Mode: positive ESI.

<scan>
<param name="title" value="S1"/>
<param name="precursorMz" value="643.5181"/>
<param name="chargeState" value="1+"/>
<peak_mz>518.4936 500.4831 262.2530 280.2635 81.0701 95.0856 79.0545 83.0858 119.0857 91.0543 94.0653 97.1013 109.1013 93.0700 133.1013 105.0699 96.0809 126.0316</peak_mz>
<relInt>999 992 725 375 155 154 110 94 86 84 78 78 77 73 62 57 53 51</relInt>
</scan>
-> C36H72N2O5P+; most likely C36H71N2O5P as [M+H]+. No structure assigned. Retention time: 10.8 min.
Chance of each structure for C36H71N2O5P [M+H]+: CCCCCCCCCC=CCCC=CC(O)C(COP(=O)(O)CCN)NC(=O)CCCCCCCCCCCCCCC (46%) | not listed (54%)
Peaks: 79.0545 = C6H7+ | 81.0701 = C6H9+ | 83.0858 = C6H11+ | 91.0543 = C7H7+ | 93.0700 = C7H9+ | 94.0653 = C6H8N+ | 95.0856 = C7H11+ | 96.0809 = C6H10N+ | 97.1013 = C7H13+ | 105.0699 = C8H9+ | 109.1013 = C8H13+ | 119.0857 = C9H11+ | 126.0316 = C2H9NO3P+ | 133.1013 = C10H13+ | 262.2530 = C18H32N+ | 280.2635 = C18H34NO+ | 500.4831 = C34H62NO+ | 518.4936 = C34H64NO2+

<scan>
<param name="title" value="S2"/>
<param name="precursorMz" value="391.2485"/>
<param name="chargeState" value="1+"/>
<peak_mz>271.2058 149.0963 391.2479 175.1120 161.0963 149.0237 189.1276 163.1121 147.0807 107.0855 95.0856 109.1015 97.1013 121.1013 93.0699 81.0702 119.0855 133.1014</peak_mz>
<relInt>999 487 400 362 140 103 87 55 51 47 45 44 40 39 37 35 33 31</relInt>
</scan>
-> The ion is C23H35O5+. Likely class: Prenol lipids. Retention time: 9.7 min.
Peaks: 95.0856 = C7H11+ | 107.0855 = C8H11+ | 109.1015 = C8H13+ | 147.0807 = C10H11O+ | 149.0237 = C8H5O3+ | 149.0963 = C10H13O+ | 161.0963 = C11H13O+ | 163.1121 = C11H15O+ | 175.1120 = C12H15O+ | 189.1276 = C13H17O+ | 271.2058 = C19H27O+ | 391.2479 = precursor

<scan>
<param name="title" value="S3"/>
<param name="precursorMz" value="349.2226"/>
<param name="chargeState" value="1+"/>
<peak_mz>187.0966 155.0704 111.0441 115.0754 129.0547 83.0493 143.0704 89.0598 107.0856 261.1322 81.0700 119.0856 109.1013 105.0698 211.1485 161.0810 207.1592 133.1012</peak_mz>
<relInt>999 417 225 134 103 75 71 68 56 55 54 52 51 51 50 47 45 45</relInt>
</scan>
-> C17H33O7+; most likely C17H32O7 as [M+H]+. No structure assigned. Retention time: 9.3 min.
Peaks: 81.0700 = C6H9+ | 83.0493 = C5H7O+ | 89.0598 = C4H9O2+ | 105.0698 = C8H9+ | 107.0856 = C8H11+ | 109.1013 = C8H13+ | 111.0441 = C6H7O2+ | 115.0754 = C6H11O2+ | 119.0856 = C9H11+ | 129.0547 = C6H9O3+ | 133.1012 = C10H13+ | 143.0704 = C7H11O3+ | 155.0704 = C8H11O3+ | 161.0810 = C7H13O4+ | 187.0966 = C9H15O4+ | 207.1592 = C10H23O4+

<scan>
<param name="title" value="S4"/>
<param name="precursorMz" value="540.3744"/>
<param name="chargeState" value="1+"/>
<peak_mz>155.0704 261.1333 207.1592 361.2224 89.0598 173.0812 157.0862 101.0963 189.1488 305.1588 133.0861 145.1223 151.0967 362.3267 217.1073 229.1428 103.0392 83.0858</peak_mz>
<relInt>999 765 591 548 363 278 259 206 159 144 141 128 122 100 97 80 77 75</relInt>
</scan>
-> C26H54NO10+; most likely C26H50O10 as [M+NH4]+. No structure assigned. Retention time: 10.2 min.
Chance of each structure for C26H50O10 [M+NH4]+: bis[2-[2-(2-butoxyethoxy)ethoxy]ethyl] hexanedioate, CCCCOCCOCCOCCOC(=O)CCCCC(=O)OCCOCCOCCOCCCC (47%) | not listed (53%)
Peaks: 83.0858 = C6H11+ | 89.0598 = C4H9O2+ | 101.0963 = C6H13O+ | 103.0392 = C4H7O3+ | 133.0861 = C6H13O3+ | 145.1223 = C8H17O2+ | 151.0967 = C6H15O4+ | 155.0704 = C8H11O3+ | 157.0862 = C8H13O3+ | 173.0812 = C8H13O4+ | 189.1488 = C10H21O3+ | 207.1592 = C10H23O4+ | 217.1073 = C10H17O5+ | 229.1428 = C12H21O4+ | 261.1333 = C12H21O6+ | 362.3267 = C20H44NO4+

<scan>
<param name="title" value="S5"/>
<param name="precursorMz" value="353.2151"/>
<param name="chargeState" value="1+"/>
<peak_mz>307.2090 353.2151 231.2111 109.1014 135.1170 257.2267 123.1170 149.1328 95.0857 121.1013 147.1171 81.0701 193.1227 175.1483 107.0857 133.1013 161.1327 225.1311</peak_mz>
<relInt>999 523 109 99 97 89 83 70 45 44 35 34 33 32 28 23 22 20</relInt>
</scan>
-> C20H33O3S+; most likely C20H32O3S as [M+H]+. No structure assigned. Retention time: 8.9 min.
Peaks: 95.0857 = C7H11+ | 109.1014 = C8H13+ | 121.1013 = C9H13+ | 123.1170 = C9H15+ | 135.1170 = C10H15+ | 149.1328 = C11H17+ | 231.2111 = C17H27+ | 257.2267 = C19H29+ (CH4O3S lost) | 307.2090 = C19H31OS+ (CH2O2 lost) | 353.2151 = precursor

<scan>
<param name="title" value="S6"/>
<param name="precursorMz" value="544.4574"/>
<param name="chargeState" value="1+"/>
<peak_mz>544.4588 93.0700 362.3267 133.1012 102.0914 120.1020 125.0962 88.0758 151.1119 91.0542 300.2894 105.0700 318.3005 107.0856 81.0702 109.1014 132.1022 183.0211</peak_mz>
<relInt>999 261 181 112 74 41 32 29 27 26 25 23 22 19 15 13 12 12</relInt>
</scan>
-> Best ion formula, uncertain: C31H62NO6+. Retention time: 10.3 min.
Peaks: 81.0702 = C6H9+ | 88.0758 = C4H10NO+ | 91.0542 = C7H7+ | 93.0700 = C7H9+ | 102.0914 = C5H12NO+ | 105.0700 = C8H9+ | 107.0856 = C8H11+ | 109.1014 = C8H13+ | 120.1020 = C5H14NO2+ | 125.0962 = C8H13O+ | 132.1022 = C6H14NO2+ | 133.1012 = C10H13+ | 151.1119 = C10H15O+ | 300.2894 = C18H38NO2+ | 318.3005 = C18H40NO3+ | 362.3267 = C20H44NO4+ | 544.4588 = precursor

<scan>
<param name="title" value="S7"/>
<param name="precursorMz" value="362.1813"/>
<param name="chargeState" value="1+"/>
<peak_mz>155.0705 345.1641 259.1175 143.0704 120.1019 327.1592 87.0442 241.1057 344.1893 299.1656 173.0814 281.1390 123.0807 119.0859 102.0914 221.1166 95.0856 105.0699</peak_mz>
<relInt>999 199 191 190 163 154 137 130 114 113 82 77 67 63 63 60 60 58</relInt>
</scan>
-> C16H28NO8+; most likely C16H24O8 as [M+NH4]+. No structure assigned. Retention time: 8.1 min.
Chance of each structure for C16H24O8 [M+NH4]+: CC1CC(=O)OC(C)CC(=O)OC(C)CC(=O)OC(C)CC(=O)O1 (53%) | not listed (47%)
Peaks: 87.0442 = C4H7O2+ | 95.0856 = C7H11+ | 105.0699 = C8H9+ | 119.0859 = C9H11+ | 123.0807 = C8H11O+ | 143.0704 = C7H11O3+ | 155.0705 = C8H11O3+ | 173.0814 = C8H13O4+ | 221.1166 = C13H17O3+ | 259.1175 = C12H19O6+ | 281.1390 = C15H21O5+ (CH7NO3 lost)

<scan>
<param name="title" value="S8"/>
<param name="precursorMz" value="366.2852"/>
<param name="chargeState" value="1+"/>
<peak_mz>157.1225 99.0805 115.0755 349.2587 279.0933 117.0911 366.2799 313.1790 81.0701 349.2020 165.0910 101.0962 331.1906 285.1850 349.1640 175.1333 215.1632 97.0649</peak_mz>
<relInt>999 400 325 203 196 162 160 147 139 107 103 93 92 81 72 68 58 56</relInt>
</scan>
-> C18H40NO6+; most likely C18H36O6 as [M+NH4]+. No structure assigned. Retention time: 8.4 min.
Peaks: 81.0701 = C6H9+ | 97.0649 = C6H9O+ | 99.0805 = C6H11O+ | 101.0962 = C6H13O+ | 115.0755 = C6H11O2+ | 117.0911 = C6H13O2+ | 157.1225 = C9H17O2+ | 165.0910 = C10H13O2+ | 175.1333 = C9H19O3+ | 349.2587 = C18H37O6+ (NH3 lost)

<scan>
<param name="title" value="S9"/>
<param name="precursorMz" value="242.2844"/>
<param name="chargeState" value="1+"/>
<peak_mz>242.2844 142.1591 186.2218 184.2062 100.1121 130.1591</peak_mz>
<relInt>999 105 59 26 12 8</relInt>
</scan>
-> [M]+, C16H36N, CCCC[N+](CCCC)(CCCC)CCCC, Tetrabutylammonium [level 2]. Class: Organonitrogen compounds. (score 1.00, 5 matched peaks). Retention time: 7.9 min.
Peaks: 100.1121 = C6H14N+ | 130.1591 = C8H20N+ | 142.1591 = C9H20N+ | 184.2062 = C12H26N+ (C4H10 lost) | 186.2218 = C12H28N+ (C4H8 lost) | 242.2844 = precursor

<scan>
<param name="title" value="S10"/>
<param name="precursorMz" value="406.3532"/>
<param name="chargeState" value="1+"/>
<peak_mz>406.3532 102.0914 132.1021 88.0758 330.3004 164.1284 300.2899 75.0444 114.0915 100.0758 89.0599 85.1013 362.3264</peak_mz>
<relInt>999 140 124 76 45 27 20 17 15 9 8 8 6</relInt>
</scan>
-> The ion is C22H48NO5+. Retention time: 9.8 min.
Peaks: 75.0444 = C3H7O2+ | 85.1013 = C6H13+ | 88.0758 = C4H10NO+ | 100.0758 = C5H10NO+ | 102.0914 = C5H12NO+ | 114.0915 = C6H12NO+ | 132.1021 = C6H14NO2+ | 164.1284 = C7H18NO3+ | 300.2899 = C18H38NO2+ | 330.3004 = C19H40NO3+ (C3H8O2 lost) | 362.3264 = C20H44NO4+ (C2H4O lost) | 406.3532 = precursor

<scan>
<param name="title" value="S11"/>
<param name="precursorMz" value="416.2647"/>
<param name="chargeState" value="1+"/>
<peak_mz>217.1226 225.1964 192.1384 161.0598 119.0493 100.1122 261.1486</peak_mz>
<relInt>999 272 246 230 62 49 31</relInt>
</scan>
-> No confident match or formula. Retention time: 8.5 min.

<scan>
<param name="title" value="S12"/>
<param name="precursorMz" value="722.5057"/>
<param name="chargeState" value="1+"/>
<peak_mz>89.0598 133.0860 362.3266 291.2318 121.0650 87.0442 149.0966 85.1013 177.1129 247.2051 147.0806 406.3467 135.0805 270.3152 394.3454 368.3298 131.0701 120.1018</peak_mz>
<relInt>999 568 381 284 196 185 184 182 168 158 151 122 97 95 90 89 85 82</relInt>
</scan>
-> The ion is C37H72NO12+. Likely class: Phenol ethers. Retention time: 10.6 min.
Peaks: 85.1013 = C6H13+ | 87.0442 = C4H7O2+ | 89.0598 = C4H9O2+ | 121.0650 = C8H9O+ | 131.0701 = C6H11O3+ | 133.0860 = C6H13O3+ | 135.0805 = C9H11O+ | 147.0806 = C10H11O+ | 149.0966 = C10H13O+ | 177.1129 = C8H17O4+ | 247.2051 = C17H27O+ | 270.3152 = C18H40N+ | 291.2318 = C19H31O2+ | 362.3266 = C20H44NO4+

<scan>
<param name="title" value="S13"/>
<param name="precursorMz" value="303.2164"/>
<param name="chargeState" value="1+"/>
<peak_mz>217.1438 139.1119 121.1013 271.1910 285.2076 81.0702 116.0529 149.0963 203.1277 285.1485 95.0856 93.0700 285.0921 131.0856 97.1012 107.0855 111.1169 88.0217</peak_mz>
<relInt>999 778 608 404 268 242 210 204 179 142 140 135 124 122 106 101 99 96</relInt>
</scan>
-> C16H31O5+; most likely C16H30O5 as [M+H]+. No structure assigned. Retention time: 9.8 min.
Chance of each structure for C16H30O5 [M+H]+: 10-(6-hydroxyhexoxy)-10-oxodecanoic acid, O=C(O)CCCCCCCCC(=O)OCCCCCCO (8%) | COC(=O)CCCCCCCCC(=O)OCC(C)(C)CO (in silico) (5%) | CC(C)(CO)COC(=O)CCCCCCCCCC(=O)O (in silico) (3%) | not listed (84%)
Peaks: 81.0702 = C6H9+ | 93.0700 = C7H9+ | 95.0856 = C7H11+ | 97.1012 = C7H13+ | 107.0855 = C8H11+ | 111.1169 = C8H15+ | 121.1013 = C9H13+ | 131.0856 = C10H11+ | 139.1119 = C9H15O+ | 149.0963 = C10H13O+ | 203.1277 = C10H19O4+ | 217.1438 = C11H21O4+ (C5H10O lost) | 271.1910 = C15H27O4+ (CH4O lost)

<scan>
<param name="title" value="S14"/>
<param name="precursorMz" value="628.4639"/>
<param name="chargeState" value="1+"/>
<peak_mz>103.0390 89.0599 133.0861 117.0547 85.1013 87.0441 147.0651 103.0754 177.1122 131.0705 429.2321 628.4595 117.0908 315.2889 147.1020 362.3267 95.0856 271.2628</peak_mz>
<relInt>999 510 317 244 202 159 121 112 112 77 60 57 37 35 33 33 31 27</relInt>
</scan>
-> C31H66NO11+; most likely C31H62O11 as [M+NH4]+. No structure assigned. Likely class: Carboxylic acids and derivatives. Retention time: 11.0 min.
Peaks: 85.1013 = C6H13+ | 87.0441 = C4H7O2+ | 89.0599 = C4H9O2+ | 103.0390 = C4H7O3+ | 103.0754 = C5H11O2+ | 117.0547 = C5H9O3+ | 131.0705 = C6H11O3+ | 133.0861 = C6H13O3+ | 147.0651 = C6H11O4+ | 177.1122 = C8H17O4+ | 429.2321 = C18H37O11+ | 628.4595 = precursor

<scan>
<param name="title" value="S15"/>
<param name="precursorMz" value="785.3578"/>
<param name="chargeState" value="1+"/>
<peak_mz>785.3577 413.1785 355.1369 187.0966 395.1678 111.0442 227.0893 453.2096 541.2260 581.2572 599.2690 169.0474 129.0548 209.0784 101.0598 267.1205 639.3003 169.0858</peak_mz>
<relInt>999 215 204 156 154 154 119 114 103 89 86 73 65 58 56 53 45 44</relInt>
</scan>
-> C36H58NaO17+; most likely C36H58O17 as [M+Na]+. No structure assigned. Retention time: 9.6 min.
Peaks: 101.0598 = C5H9O2+ | 111.0442 = C6H7O2+ | 129.0548 = C6H9O3+ | 169.0474 = C6H10NaO4+ | 169.0858 = C9H13O3+ | 187.0966 = C9H15O4+ | 209.0784 = C9H14NaO4+ | 227.0893 = C9H16NaO5+ | 267.1205 = C12H20NaO5+ | 355.1369 = C15H24NaO8+ | 395.1678 = C18H28NaO8+ | 413.1785 = C18H30NaO9+ | 453.2096 = C21H34NaO9+ | 541.2260 = C24H38NaO12+ | 581.2572 = C27H42NaO12+ | 639.3003 = C30H48NaO13+ | 785.3577 = precursor

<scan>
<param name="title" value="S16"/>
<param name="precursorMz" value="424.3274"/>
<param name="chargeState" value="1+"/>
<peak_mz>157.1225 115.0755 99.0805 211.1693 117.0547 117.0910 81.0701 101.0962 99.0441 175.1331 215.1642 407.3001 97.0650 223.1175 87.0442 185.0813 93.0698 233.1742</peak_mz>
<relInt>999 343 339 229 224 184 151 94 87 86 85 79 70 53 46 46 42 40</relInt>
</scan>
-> C21H46NO7+; most likely C21H42O7 as [M+NH4]+. No structure assigned. Likely class: Organooxygen compounds. Retention time: 9.2 min.
Chance of each structure for C21H42O7 [M+NH4]+: C=CCOCC(C)OCC(C)OCC(C)OCC(C)OCC(C)OCC(C)O (41%) | not listed (59%)
Peaks: 81.0701 = C6H9+ | 87.0442 = C4H7O2+ | 93.0698 = C7H9+ | 97.0650 = C6H9O+ | 99.0441 = C5H7O2+ | 99.0805 = C6H11O+ | 101.0962 = C6H13O+ | 115.0755 = C6H11O2+ | 117.0547 = C5H9O3+ | 117.0910 = C6H13O2+ | 157.1225 = C9H17O2+ | 175.1331 = C9H19O3+ | 185.0813 = C9H13O4+ | 211.1693 = C13H23O2+ | 215.1642 = C12H23O3+ | 223.1175 = C9H19O6+ | 407.3001 = C21H43O7+ (NH3 lost)

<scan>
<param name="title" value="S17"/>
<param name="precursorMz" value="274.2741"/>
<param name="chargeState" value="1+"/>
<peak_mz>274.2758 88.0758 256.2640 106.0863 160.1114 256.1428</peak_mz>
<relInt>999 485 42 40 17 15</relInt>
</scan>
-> C16H36NO2+; most likely C16H35NO2 as [M+H]+. No structure assigned. Retention time: 9.5 min.
Chance of each structure: Lauryldiethanolamine, CCCCCCCCCCCCN(CCO)CCO as [M+H]+ (32%) | Palmitic acid, CCCCCCCCCCCCCCCC(=O)O as [M+NH4]+ (11%) | not listed (57%)
Peaks: 88.0758 = C4H10NO+ | 106.0863 = C4H12NO2+ | 256.2640 = C16H34NO+ (H2O lost) | 274.2758 = precursor

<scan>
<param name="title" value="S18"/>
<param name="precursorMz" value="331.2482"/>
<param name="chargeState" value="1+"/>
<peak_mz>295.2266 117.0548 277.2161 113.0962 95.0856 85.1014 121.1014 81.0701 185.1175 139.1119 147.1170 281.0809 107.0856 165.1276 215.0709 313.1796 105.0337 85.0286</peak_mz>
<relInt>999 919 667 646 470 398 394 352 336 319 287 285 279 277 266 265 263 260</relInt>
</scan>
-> C18H35O5+; most likely C18H34O5 as [M+H]+. No structure assigned. Retention time: 9.1 min.
Peaks: 81.0701 = C6H9+ | 85.0286 = C4H5O2+ | 85.1014 = C6H13+ | 95.0856 = C7H11+ | 105.0337 = C7H5O+ | 107.0856 = C8H11+ | 113.0962 = C7H13O+ | 117.0548 = C5H9O3+ | 121.1014 = C9H13+ | 139.1119 = C9H15O+ | 147.1170 = C11H15+ | 165.1276 = C11H17O+ | 185.1175 = C10H17O3+ | 277.2161 = C18H29O2+ (3 H2O lost) | 295.2266 = C18H31O3+ (2 H2O lost)

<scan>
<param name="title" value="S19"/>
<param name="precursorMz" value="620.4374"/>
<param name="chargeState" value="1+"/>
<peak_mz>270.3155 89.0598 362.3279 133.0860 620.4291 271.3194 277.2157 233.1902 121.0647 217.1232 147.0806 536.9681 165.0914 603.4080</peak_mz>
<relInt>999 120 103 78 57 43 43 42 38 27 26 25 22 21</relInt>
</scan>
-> The ion is C32H62NO10+. Retention time: 10.4 min.
Peaks: 89.0598 = C4H9O2+ | 133.0860 = C6H13O3+ | 233.1902 = C16H25O+ | 270.3155 = C18H40N+ | 277.2157 = C18H29O2+

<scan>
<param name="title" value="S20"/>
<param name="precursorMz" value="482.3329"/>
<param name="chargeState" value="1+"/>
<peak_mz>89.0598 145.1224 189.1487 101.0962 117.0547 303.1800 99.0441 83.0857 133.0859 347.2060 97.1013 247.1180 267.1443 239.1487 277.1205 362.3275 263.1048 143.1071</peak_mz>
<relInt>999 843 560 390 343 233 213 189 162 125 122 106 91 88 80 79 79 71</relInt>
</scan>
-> C23H48NO9+; most likely C23H44O9 as [M+NH4]+. No structure assigned. Retention time: 10.2 min.
Peaks: 83.0857 = C6H11+ | 89.0598 = C4H9O2+ | 97.1013 = C7H13+ | 99.0441 = C5H7O2+ | 101.0962 = C6H13O+ | 117.0547 = C5H9O3+ | 133.0859 = C6H13O3+ | 143.1071 = C8H15O2+ | 145.1224 = C8H17O2+ | 189.1487 = C10H21O3+ | 239.1487 = C10H23O6+ | 247.1180 = C11H19O6+ | 267.1443 = C11H23O7+ | 362.3275 = C20H44NO4+

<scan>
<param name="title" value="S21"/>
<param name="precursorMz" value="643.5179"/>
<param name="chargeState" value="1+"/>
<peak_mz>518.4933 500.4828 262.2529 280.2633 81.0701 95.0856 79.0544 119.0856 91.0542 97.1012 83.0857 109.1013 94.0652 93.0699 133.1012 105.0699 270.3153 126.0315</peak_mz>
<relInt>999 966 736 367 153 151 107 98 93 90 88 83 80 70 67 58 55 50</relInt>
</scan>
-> C36H72N2O5P+; most likely C36H71N2O5P as [M+H]+. No structure assigned. Retention time: 10.4 min.
Chance of each structure for C36H71N2O5P [M+H]+: CCCCCCCCCC=CCCC=CC(O)C(COP(=O)(O)CCN)NC(=O)CCCCCCCCCCCCCCC (46%) | not listed (54%)
Peaks: 79.0544 = C6H7+ | 81.0701 = C6H9+ | 83.0857 = C6H11+ | 91.0542 = C7H7+ | 93.0699 = C7H9+ | 94.0652 = C6H8N+ | 95.0856 = C7H11+ | 97.1012 = C7H13+ | 105.0699 = C8H9+ | 109.1013 = C8H13+ | 119.0856 = C9H11+ | 126.0315 = C2H9NO3P+ | 133.1012 = C10H13+ | 262.2529 = C18H32N+ | 270.3153 = C18H40N+ | 280.2633 = C18H34NO+ | 500.4828 = C34H62NO+ | 518.4933 = C34H64NO2+

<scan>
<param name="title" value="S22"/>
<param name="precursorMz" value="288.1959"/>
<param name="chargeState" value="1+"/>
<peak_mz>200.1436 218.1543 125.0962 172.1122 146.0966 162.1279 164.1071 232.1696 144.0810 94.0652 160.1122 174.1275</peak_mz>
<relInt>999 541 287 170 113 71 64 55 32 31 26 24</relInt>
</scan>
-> The ion is C18H26NO2+. Retention time: 9.7 min.
Peaks: 125.0962 = C8H13O+ | 146.0966 = C10H12N+ | 162.1279 = C11H16N+ | 164.1071 = C10H14NO+ | 172.1122 = C12H14N+ | 200.1436 = C14H18N+ (C4H8O2 lost) | 218.1543 = C14H20NO+ (C4H6O lost) | 232.1696 = C15H22NO+ (C3H4O lost)

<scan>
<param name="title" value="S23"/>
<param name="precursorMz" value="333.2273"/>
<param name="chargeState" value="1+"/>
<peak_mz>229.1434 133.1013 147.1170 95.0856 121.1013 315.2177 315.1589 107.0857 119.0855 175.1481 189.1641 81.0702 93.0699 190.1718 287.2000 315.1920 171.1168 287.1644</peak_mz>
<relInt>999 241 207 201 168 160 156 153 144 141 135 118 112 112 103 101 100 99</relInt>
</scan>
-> Best ion formula, uncertain: C17H33O6+. Retention time: 8.4 min.
Peaks: 81.0702 = C6H9+ | 93.0699 = C7H9+ | 95.0856 = C7H11+ | 107.0857 = C8H11+ | 119.0855 = C9H11+ | 121.1013 = C9H13+ | 133.1013 = C10H13+ | 147.1170 = C11H15+ | 171.1168 = C13H15+ | 175.1481 = C13H19+ | 189.1641 = C14H21+ | 190.1718 = C14H22+• | 229.1434 = C12H21O4+ | 315.2177 = C17H31O5+ (H2O lost)

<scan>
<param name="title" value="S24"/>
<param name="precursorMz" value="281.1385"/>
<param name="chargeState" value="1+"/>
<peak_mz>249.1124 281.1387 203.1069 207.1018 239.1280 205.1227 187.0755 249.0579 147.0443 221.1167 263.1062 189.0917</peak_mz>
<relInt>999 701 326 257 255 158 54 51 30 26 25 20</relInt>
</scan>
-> C15H21O5+; most likely C15H20O5 as [M+H]+. No structure assigned. Retention time: 8.9 min.
Peaks: 187.0755 = C12H11O2+ (C3H10O3 lost) | 203.1069 = C13H15O2+ (C2H6O3 lost) | 205.1227 = C13H17O2+ (C2H4O3 lost) | 207.1018 = C12H15O3+ (C3H6O2 lost) | 239.1280 = C13H19O4+ (C2H2O lost) | 249.1124 = C14H17O4+ (CH4O lost) | 281.1387 = precursor

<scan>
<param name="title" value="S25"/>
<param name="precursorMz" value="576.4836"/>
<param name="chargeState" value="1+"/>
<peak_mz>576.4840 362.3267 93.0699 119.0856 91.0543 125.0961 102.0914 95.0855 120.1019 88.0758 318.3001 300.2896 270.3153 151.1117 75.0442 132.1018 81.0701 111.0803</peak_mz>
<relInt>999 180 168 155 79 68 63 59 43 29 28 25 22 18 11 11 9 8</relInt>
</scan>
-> Formula only (level 4): ion C32H66NO7+; adduct uncertain. Retention time: 10.5 min.
Peaks: 75.0442 = C3H7O2+ | 81.0701 = C6H9+ | 91.0543 = C7H7+ | 93.0699 = C7H9+ | 95.0855 = C7H11+ | 111.0803 = C7H11O+ | 119.0856 = C9H11+ | 125.0961 = C8H13O+ | 151.1117 = C10H15O+ | 270.3153 = C18H40N+ | 300.2896 = C18H38NO2+ | 318.3001 = C18H40NO3+ | 362.3267 = C20H44NO4+ | 576.4840 = precursor

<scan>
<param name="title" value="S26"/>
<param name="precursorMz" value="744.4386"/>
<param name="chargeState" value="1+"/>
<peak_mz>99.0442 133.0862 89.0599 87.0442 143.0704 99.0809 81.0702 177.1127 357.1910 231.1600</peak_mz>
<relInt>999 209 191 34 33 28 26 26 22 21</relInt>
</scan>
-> C34H66NO16+; most likely C34H62O16 as [M+NH4]+. No structure assigned. Retention time: 8.5 min.
Peaks: 89.0599 = C4H9O2+ | 99.0442 = C5H7O2+ | 133.0862 = C6H13O3+

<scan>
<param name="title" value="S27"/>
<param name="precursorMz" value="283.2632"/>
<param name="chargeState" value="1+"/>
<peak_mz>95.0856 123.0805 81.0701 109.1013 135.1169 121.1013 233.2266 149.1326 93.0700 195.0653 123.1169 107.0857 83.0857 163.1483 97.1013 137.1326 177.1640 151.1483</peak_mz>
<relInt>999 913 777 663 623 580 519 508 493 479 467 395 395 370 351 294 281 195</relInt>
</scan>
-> C18H34O2, [M+H]+: FA 18:1 or an isomer (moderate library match). Compound class: fatty acid. Retention time: 10.7 min.
Peaks: 81.0701 = C6H9+ | 83.0857 = C6H11+ | 93.0700 = C7H9+ | 95.0856 = C7H11+ | 97.1013 = C7H13+ | 107.0857 = C8H11+ | 109.1013 = C8H13+ | 121.1013 = C9H13+ | 123.1169 = C9H15+ | 135.1169 = C10H15+ | 137.1326 = C10H17+ | 149.1326 = C11H17+ | 151.1483 = C11H19+

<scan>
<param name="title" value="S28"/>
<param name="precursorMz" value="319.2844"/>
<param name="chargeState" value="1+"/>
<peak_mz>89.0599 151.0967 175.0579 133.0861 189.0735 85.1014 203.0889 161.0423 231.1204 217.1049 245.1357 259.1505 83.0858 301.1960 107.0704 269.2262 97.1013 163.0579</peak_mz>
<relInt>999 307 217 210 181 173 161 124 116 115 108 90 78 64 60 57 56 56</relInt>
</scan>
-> C18H39O4+; most likely C18H38O4 as [M+H]+. No structure assigned. Likely class: Organooxygen compounds. Retention time: 10.9 min.
Chance of each structure for C18H38O4 [M+H]+: Triethylene Glycol Monododecyl Ether, CCCCCCCCCCCCOCCOCCOCCO (25%) | not listed (75%)
Peaks: 83.0858 = C6H11+ | 85.1014 = C6H13+ | 97.1013 = C7H13+ | 107.0704 = C4H11O3+ | 151.0967 = C6H15O4+

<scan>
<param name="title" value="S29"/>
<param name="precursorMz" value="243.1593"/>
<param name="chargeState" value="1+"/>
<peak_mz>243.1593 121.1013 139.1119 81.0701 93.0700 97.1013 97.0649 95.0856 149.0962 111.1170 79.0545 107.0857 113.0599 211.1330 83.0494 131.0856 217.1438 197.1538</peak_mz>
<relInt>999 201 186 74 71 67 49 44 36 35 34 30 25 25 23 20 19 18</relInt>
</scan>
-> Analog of 10-Methoxy-10-oxodecanoic acid (COC(=O)CCCCCCCCC(=O)O); mass difference +26.0157, +C2H2. Likely C13H22O4, observed as [M+H]+. Most simply C2H2 more (two carbons and a double bond), position undetermined. The link is tentative. Retention time: 8.1 min.
Peaks: 79.0545 = C6H7+ | 81.0701 = C6H9+ | 83.0494 = C5H7O+ | 93.0700 = C7H9+ | 95.0856 = C7H11+ | 97.0649 = C6H9O+ | 97.1013 = C7H13+ | 107.0857 = C8H11+ | 111.1170 = C8H15+ | 121.1013 = C9H13+ | 131.0856 = C10H11+ | 139.1119 = C9H15O+ | 149.0962 = C10H13O+ (C3H10O3 lost) | 197.1538 = C12H21O2+ (CH2O2 lost) | 211.1330 = C12H19O3+ (CH4O lost) | 217.1438 = C11H21O4+ (C2H2 lost) | 243.1593 = precursor

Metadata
Source given for the study: environmental samples
MS platform: Q Exactive
Study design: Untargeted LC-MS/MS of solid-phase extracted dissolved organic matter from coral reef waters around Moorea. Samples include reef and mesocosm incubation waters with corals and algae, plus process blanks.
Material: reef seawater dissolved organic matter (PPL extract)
Setting: coral reef, Moorea
Extract: solid-phase extraction (PPL)
Data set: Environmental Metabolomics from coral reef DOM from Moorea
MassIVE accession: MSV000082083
